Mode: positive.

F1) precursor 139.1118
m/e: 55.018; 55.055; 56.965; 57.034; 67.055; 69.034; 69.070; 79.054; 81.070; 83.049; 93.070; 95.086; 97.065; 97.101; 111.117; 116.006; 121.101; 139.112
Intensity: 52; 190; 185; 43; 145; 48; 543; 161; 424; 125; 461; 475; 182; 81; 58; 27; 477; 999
assignment: C3H3O+ loss of C6H12; C4H7+ loss of C5H8O; -; C3H5O+ loss of C6H10; C5H7+ loss of C4H8O; C4H5O+ loss of C5H10; C5H9+ loss of C4H6O; C6H7+ loss of C3H8O; C6H9+ loss of C3H6O; C5H7O+ loss of C4H8; C7H9+ loss of C2H6O; C7H11+ loss of C2H4O; C6H9O+ loss of C3H6; C7H13+ loss of C2H2O; C8H15+ loss of CO; -; C9H13+ loss of H2O; C9H15O+ (precursor)
Interpretation: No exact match. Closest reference: 10-Hydroxydecanoic acid, O=C(O)CCCCCCCCCO ([M+H-2H2O]+ 153.1274), shifted by -14.0157 (-CH2). Ion formula C9H15O+. Treat the relationship as a lead only. Retention time: 3.1 min.

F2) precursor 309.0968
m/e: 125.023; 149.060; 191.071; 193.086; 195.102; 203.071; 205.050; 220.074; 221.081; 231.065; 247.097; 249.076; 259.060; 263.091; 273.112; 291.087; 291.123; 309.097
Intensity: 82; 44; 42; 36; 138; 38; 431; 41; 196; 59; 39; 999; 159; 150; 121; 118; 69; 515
assignment: C6H5O3+; C9H9O2+; C11H11O3+; -; C11H15O3+; -; C11H9O4+; -; C12H13O4+ loss of C3H4O3; C13H11O4+ loss of C2H6O3; -; C13H13O5+ loss of C2H4O2; C14H11O5+ loss of CH6O2; C14H15O5+ loss of CH2O2; -; C15H15O6+ loss of H2O; -; C15H17O7+ (precursor)
Interpretation: Likely formula C15H16O7 ([M+H]+, ion C15H17O7+). Class: Isocoumarins and derivatives. (p = 0.99). Retention time: 2.4 min.
Structure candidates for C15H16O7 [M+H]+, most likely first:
- COC(=O)C(O)Cc1cc2cc(OC)cc(OC)c2c(=O)o1 (in silico) 0.21
- none of these 0.79

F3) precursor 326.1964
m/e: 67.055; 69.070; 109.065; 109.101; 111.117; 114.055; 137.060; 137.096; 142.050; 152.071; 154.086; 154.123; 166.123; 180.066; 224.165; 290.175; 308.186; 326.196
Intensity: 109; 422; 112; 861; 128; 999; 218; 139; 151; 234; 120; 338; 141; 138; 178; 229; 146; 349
assignment: C5H7+; C5H9+; C7H9O+; C8H13+; C8H15+; C5H8NO2+; C8H9O2+; C9H13O+; C6H8NO3+; C8H10NO2+; C8H12NO2+; C9H16NO+; C10H16NO+; C9H10NO3+; C13H22NO2+; C17H24NO3+ loss of 2 H2O; C17H26NO4+ loss of H2O; C17H28NO5+ (precursor)
Interpretation: Ion formula C17H28NO5+; adduct and structure open. (p = 1.00). Retention time: 2.9 min.

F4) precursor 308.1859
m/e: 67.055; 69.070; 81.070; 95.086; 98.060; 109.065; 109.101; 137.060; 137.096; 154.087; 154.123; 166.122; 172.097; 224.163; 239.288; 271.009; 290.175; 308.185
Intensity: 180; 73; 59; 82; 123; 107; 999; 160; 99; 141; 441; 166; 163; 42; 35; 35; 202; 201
assignment: C5H7+; C5H9+; C6H9+; C7H11+; C5H8NO+; C7H9O+; C8H13+; C8H9O2+; C9H13O+; C8H12NO2+; C9H16NO+; C10H16NO+; C8H14NO3+; -; -; -; C17H24NO3+ loss of H2O; C17H26NO4+ (precursor)
Interpretation: Ion formula C17H26NO4+; adduct and structure open. (p = 1.00). Retention time: 2.6 min.
Structure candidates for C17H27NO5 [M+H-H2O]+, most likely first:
- Alpiniamide C, CCC=C(C)C(O)C(C)C(=O)NCC(=O)C(C)=CC(C)C(=O)O 0.11
- none of these 0.89

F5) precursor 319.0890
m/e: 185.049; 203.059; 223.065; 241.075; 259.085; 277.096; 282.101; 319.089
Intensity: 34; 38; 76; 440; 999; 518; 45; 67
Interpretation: No confident match or formula. Retention time: 3.1 min.

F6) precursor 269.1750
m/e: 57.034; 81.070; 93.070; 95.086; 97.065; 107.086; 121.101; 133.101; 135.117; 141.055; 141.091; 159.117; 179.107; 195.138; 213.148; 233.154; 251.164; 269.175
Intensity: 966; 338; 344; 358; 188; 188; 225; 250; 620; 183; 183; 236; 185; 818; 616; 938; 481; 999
assignment: C3H5O+; C6H9+; C7H9+; C7H11+; C6H9O+; C8H11+; C9H13+; C10H13+; C10H15+; C7H9O3+; C8H13O2+; C12H15+; C11H15O2+ loss of C4H10O2; C12H19O2+ loss of C3H6O2; C12H21O3+ loss of C3H4O; C15H21O2+ loss of 2 H2O; C15H23O3+ loss of H2O; C15H25O4+ (precursor)
Interpretation: Ion formula C15H25O4+; adduct and structure open. (p = 1.00). Retention time: 2.8 min.

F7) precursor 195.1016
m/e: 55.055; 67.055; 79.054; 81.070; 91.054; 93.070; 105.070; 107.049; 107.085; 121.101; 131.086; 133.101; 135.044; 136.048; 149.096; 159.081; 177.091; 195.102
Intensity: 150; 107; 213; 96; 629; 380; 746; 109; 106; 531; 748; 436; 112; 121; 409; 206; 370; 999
assignment: C4H7+; C5H7+; C6H7+; C6H9+; C7H7+; C7H9+; C8H9+ loss of C3H6O3; C7H7O+ loss of C4H8O2; C8H11+ loss of C3H4O3; C9H13+ loss of C2H2O3; C10H11+ loss of CH2O2 + H2O; C10H13+ loss of CH2O3; C8H7O2+ loss of C3H8O; -; C10H13O+ loss of CH2O2; C11H11O+ loss of 2 H2O; C11H13O2+ loss of H2O; C11H15O3+ (precursor)
Interpretation: Ion formula C11H15O3+; adduct and structure open. (p = 1.00). Retention time: 2.9 min.

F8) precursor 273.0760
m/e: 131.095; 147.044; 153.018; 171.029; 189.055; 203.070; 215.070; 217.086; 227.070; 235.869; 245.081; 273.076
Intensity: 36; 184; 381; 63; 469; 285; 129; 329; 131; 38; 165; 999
assignment: -; -; -; -; C11H9O3+ loss of C4H4O2; C12H11O3+ loss of C3H2O2; C13H11O3+ loss of C2H2O2; C13H13O3+ loss of C2O2; C14H11O3+ loss of CH2O2; -; C14H13O4+ loss of CO; C15H13O5+ (precursor)
Interpretation: Level 3: C15H12O5 | [M+H]+ | 7-methoxy-8-(3-methyl-5-oxo-2H-furan-4-yl)chromen-2-one or isomer | COc1ccc2ccc(=O)oc2c1C1=C(C)COC1=O. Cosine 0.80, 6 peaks. Retention time: 2.4 min.

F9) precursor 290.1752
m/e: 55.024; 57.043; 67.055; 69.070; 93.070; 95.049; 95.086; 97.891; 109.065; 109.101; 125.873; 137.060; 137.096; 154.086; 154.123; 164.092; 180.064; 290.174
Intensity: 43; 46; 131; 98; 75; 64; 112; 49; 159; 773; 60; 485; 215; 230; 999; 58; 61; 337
assignment: -; -; C5H7+; C5H9+; C7H9+; C6H7O+; C7H11+; -; C7H9O+; C8H13+; -; C8H9O2+; C9H13O+; C8H12NO2+; C9H16NO+; -; -; C17H24NO3+ (precursor)
Interpretation: Ion formula C17H24NO3+; adduct and structure open. (p = 0.99) May be an in-source fragment of F4. Retention time: 2.6 min.

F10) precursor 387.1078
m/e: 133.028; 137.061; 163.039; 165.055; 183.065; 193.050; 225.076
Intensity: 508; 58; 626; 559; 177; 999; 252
assignment: C8H5O2+; C8H9O2+; C9H7O3+; C9H9O3+; C9H11O4+; C10H9O4+; C11H13O5+
Interpretation: Likely formula C20H18O8 ([M+H]+, ion C20H19O8+). (p = 0.76). Retention time: 2.4 min.

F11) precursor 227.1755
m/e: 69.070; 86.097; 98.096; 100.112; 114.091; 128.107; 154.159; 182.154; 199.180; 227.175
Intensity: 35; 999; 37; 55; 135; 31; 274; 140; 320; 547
assignment: -; C5H12N+; -; C6H14N+; C6H12NO+; -; C10H20N+ loss of C2H3NO2; C11H20NO+ loss of CH3NO; C11H23N2O+ loss of CO; C12H23N2O2+ (precursor)
Interpretation: Ion formula C12H23N2O2+; adduct and structure open. Class: Carboxylic acids and derivatives. (p = 1.00). Retention time: 2.4 min.

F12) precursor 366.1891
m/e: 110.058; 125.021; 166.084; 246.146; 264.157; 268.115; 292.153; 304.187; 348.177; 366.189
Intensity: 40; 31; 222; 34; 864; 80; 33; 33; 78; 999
assignment: C4H9NNaO+; C4H6NaO3+; C7H13NNaO2+; C13H21NNaO2+; C13H23NNaO3+; C11H19NNaO5+ loss of C6H10O; C14H23NNaO4+ loss of C3H6O2; -; C17H27NNaO5+ loss of H2O; C17H29NNaO6+ (precursor)
Interpretation: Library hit: 3-hydroxy-6-[[(E)-3-hydroxy-2,4-dimethylhept-4-enoyl]amino]-2,4-dimethyl-5-oxohexanoic acid; C17H29NO6; [M+Na]+; CCC=C(C)C(O)C(C)C(=O)NCC(=O)C(C)C(O)C(C)C(=O)O. Isomers are not excluded. Class: Organic acids and derivatives > Hydroxy acids and derivatives. Retention time: 2.6 min.

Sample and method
Instrument: Q Exactive
Preparation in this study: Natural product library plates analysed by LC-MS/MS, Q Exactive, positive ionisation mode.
Material: natural product library plate
Method: Q Exactive, positive mode
Study: NIH NPAC ACONN Natural Products - Q-Exactive - Positive
Repository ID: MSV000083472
